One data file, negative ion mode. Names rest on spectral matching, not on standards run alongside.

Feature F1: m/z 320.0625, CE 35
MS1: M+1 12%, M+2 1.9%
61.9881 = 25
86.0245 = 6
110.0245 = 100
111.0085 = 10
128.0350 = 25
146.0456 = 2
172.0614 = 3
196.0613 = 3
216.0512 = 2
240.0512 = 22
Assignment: Assigned ions: 240.0512 C10H10NO6-, 128.0350 C5H6NO3-, 110.0245 C5H4NO2-. Composition C11H14NO10-; not identified further. It comes off at 4.2 min.

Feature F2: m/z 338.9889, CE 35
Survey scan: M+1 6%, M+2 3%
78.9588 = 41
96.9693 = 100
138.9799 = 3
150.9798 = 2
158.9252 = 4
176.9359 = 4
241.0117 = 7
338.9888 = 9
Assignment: Fragments: 241.0117 C6H10O8P-, 96.9693 H2O4P-, 78.9588 O3P-. Likely formula C6H14O12P2 ([M-H]-, ion C6H13O12P2-). It comes off at 4.2 min.
Candidates for C6H14O12P2 [M-H]-, with the chance of each: Fosfructose, O=P(O)(O)OCC1OC(O)(COP(=O)(O)O)C(O)C1O, p=30% | 1,6-di-O-phosphono-fructose, O=C(COP(=O)(O)O)C(O)C(O)C(O)COP(=O)(O)O, p=14% | Fructose 2,6-bisphosphate, O=P(O)(O)OCC1OC(CO)(OP(=O)(O)O)C(O)C1O, p=13% | not listed, p=43%

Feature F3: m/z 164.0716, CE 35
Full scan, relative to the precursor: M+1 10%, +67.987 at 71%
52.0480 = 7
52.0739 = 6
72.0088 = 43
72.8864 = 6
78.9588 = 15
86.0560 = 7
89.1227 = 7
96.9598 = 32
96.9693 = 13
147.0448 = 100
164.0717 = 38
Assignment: Assigned ions: 147.0448 C9H7O2-, 72.0088 C2H2NO2-. Putatively Phenylalanine (C9H11NO2, [M-H]-): NC(Cc1ccccc1)C(=O)O A positional isomer or stereoisomer could give the same spectrum. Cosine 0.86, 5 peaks. It comes off at 4.2 min.

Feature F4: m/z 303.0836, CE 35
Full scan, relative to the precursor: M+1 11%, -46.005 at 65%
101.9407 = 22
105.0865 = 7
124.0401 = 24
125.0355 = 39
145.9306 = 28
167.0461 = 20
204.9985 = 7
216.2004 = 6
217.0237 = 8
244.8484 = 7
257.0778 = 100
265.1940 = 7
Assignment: Assigned ions: 257.0778 C10H13N2O6-, 204.9985 C6H5O8-, 167.0461 C7H7N2O3-, 125.0355 C5H5N2O2-, 124.0401 C6H6NO2-. Composition C11H15N2O8-; not identified further. It comes off at 4.3 min.

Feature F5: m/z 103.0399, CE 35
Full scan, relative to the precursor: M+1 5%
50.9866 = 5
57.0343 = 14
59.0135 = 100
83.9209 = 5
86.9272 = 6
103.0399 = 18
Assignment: Peaks explained: 59.0135 C2H3O2-, 57.0343 C3H5O-. Composition C4H7O3-; not identified further. It comes off at 4.3 min.

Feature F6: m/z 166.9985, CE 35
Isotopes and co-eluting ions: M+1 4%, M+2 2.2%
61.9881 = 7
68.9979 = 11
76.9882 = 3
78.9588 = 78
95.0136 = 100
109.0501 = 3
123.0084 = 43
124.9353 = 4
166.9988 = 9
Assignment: Assigned ions: 95.0136 C5H3O2-, 68.9979 C3HO2-. Likely formula C7H4O5 ([M-H]-, ion C7H3O5-). It comes off at 4.3 min.
Candidates for C7H4O5 [M-H]-, with the chance of each: 6-formyl-4-oxopyran-2-carboxylic acid, O=Cc1cc(=O)cc(C(=O)O)o1, p=12% | O=C(O)C1=CC(=O)C(O)=CC1=O (in silico), p=7% | 2-oxo-3-(5-oxofuran-2-ylidene)propanoic acid, O=C1C=CC(=CC(=O)C(=O)O)O1, p=5% | not listed, p=76%

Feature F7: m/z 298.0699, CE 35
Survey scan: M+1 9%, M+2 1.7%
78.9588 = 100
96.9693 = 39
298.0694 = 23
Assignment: Fragments: 96.9693 H2O4P-, 78.9588 O3P-. Composition C9H17NO8P-; not identified further. It comes off at 4.3 min.

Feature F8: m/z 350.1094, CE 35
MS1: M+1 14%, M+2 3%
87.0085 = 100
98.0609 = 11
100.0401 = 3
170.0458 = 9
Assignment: Fragments: 170.0458 C7H8NO4-, 98.0609 C5H8NO-, 87.0085 C3H3O3-. Likely formula C13H21NO10 ([M-H]-, ion C13H20NO10-). Likely class: Organooxygen compounds. It comes off at 4.3 min.
Candidates for C13H21NO10 [M-H]-, with the chance of each: N-Acetyl-9-O-acetylneuraminic acid, CC(=O)NC1C(O)CC(O)(C(=O)O)OC1C(O)C(O)COC(C)=O, p=47% | 7-O-Acetyl-N-acetylneuraminic acid, CC(=O)NC1C(O)CC(O)(C(=O)O)OC1C(OC(C)=O)C(O)CO, p=10% | CC(=O)NC(C(O)CC(=O)C(=O)O)C(O)C(O)C(O)COC(C)=O, p=5% | CC(=O)NC1C(O)CC(O)(C(=O)O)OC1C(O)C(CO)OC(C)=O, p=4% | CC(=O)NC1C(OC(C)=O)CC(O)(C(=O)O)OC1C(O)C(O)CO, p=3% | not listed, p=31%

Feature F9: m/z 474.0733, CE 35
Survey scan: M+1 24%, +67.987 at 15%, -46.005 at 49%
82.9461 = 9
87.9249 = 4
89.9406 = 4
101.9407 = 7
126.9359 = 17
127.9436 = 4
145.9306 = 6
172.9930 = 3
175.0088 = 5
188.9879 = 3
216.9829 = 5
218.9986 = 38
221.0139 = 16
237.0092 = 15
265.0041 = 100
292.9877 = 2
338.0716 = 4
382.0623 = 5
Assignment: Not annotated. It comes off at 4.3 min.

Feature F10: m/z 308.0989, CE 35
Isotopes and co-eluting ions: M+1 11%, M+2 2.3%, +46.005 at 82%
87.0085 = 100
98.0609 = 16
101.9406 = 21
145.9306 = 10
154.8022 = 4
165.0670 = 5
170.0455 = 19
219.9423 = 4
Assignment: Peaks explained: 170.0455 C7H8NO4-, 98.0609 C5H8NO-, 87.0085 C3H3O3-. Likely formula C11H19NO9 ([M-H]-, ion C11H18NO9-). It comes off at 4.3 min.
Candidates for C11H19NO9 [M-H]-, with the chance of each: N-acetylneuraminate, CC(=O)NC1C(O)CC(O)(C(=O)O)OC1C(O)C(O)CO, p=30% | Aceneuramic acid, CC(=O)NC(C(O)CC(=O)C(=O)O)C(O)C(O)C(O)CO, p=10% | not listed, p=60%

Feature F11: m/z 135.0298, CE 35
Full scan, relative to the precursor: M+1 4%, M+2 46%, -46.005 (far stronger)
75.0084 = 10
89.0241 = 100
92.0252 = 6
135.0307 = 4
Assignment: Main product ions: 89.0241 C3H5O3-, 75.0084 C2H3O3-. Composition C4H7O5-; not identified further. It comes off at 4.3 min.

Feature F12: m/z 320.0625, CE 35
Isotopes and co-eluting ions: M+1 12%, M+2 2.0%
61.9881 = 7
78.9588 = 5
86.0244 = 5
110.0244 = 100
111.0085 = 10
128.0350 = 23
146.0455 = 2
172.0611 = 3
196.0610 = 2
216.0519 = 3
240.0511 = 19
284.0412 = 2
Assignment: Main product ions: 128.0350 C5H6NO3-, 110.0244 C5H4NO2-. Likely formula C11H15NO10 ([M-H]-, ion C11H14NO10-). It comes off at 4.3 min.
Candidates for C11H15NO10 [M-H]-, with the chance of each: O=C(O)CCC(NC(=O)CC(O)(CC(=O)O)C(=O)O)C(=O)O, p=47% | O=C(O)CCC(NC(=O)C(O)(CC(=O)O)CC(=O)O)C(=O)O, p=30% | not listed, p=23%

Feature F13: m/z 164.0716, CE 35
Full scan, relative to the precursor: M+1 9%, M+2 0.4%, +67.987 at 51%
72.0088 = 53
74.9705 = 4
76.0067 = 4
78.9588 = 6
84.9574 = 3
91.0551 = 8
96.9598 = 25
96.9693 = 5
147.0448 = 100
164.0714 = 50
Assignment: Neutral losses: H3N (ammonia) to 147.0448, C7H8 (toluene) to 72.0088. Putatively Phenylalanine (C9H11NO2, [M-H]-): NC(Cc1ccccc1)C(=O)O Isomers are not excluded. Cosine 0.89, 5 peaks. It comes off at 4.3 min.

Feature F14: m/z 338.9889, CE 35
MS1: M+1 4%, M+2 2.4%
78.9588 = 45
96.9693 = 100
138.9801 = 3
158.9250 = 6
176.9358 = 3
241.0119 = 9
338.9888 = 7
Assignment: Assigned ions: 241.0119 C6H10O8P-, 96.9693 H2O4P-, 78.9588 O3P-. Likely formula C6H14O12P2 ([M-H]-, ion C6H13O12P2-). It comes off at 4.3 min.
Candidates for C6H14O12P2 [M-H]-, with the chance of each: Fosfructose, O=P(O)(O)OCC1OC(O)(COP(=O)(O)O)C(O)C1O, p=30% | 1,6-di-O-phosphono-fructose, O=C(COP(=O)(O)O)C(O)C(O)C(O)COP(=O)(O)O, p=14% | Fructose 2,6-bisphosphate, O=P(O)(O)OCC1OC(CO)(OP(=O)(O)O)C(O)C1O, p=13% | not listed, p=43%

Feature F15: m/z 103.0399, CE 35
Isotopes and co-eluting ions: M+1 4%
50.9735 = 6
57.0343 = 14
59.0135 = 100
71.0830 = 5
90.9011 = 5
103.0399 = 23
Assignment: Peaks explained: 59.0135 C2H3O2-, 57.0343 C3H5O-. Composition C4H7O3-; not identified further. It comes off at 4.3 min.

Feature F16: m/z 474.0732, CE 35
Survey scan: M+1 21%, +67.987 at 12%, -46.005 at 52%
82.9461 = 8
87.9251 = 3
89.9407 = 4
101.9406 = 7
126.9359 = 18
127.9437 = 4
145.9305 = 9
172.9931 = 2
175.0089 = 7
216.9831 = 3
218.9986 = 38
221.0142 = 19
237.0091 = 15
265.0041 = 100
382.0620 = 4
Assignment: Unassigned. It comes off at 4.4 min.

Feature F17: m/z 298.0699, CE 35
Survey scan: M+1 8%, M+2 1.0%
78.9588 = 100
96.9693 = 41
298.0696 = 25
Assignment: Fragments: 96.9693 H2O4P-, 78.9588 O3P-. Composition C9H17NO8P-; not identified further. It comes off at 4.4 min.

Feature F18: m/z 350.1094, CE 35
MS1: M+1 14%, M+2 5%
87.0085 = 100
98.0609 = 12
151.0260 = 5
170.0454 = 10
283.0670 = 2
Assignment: Likely formula C13H21NO10 ([M-H]-, ion C13H20NO10-). It comes off at 4.4 min.
Candidates for C13H21NO10 [M-H]-, with the chance of each: N-Acetyl-9-O-acetylneuraminic acid, CC(=O)NC1C(O)CC(O)(C(=O)O)OC1C(O)C(O)COC(C)=O, p=47% | 7-O-Acetyl-N-acetylneuraminic acid, CC(=O)NC1C(O)CC(O)(C(=O)O)OC1C(OC(C)=O)C(O)CO, p=10% | CC(=O)NC(C(O)CC(=O)C(=O)O)C(O)C(O)C(O)COC(C)=O, p=5% | CC(=O)NC1C(O)CC(O)(C(=O)O)OC1C(O)C(CO)OC(C)=O, p=4% | CC(=O)NC1C(OC(C)=O)CC(O)(C(=O)O)OC1C(O)C(O)CO, p=3% | not listed, p=31%

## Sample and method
Organism: Homo sapiens
MS platform: Thermo Fusion Tribrid Orbitrap
Sample: material: colon biopsy; treatment: before FMT-AID; clinical group: ulcerative colitis; chromatography: Reversed phase; ACQUITY UPLC CSH C18 (100 x 1 mm, 1.7 um); factor: Pre-FMT; sample source: Biopsy
Project: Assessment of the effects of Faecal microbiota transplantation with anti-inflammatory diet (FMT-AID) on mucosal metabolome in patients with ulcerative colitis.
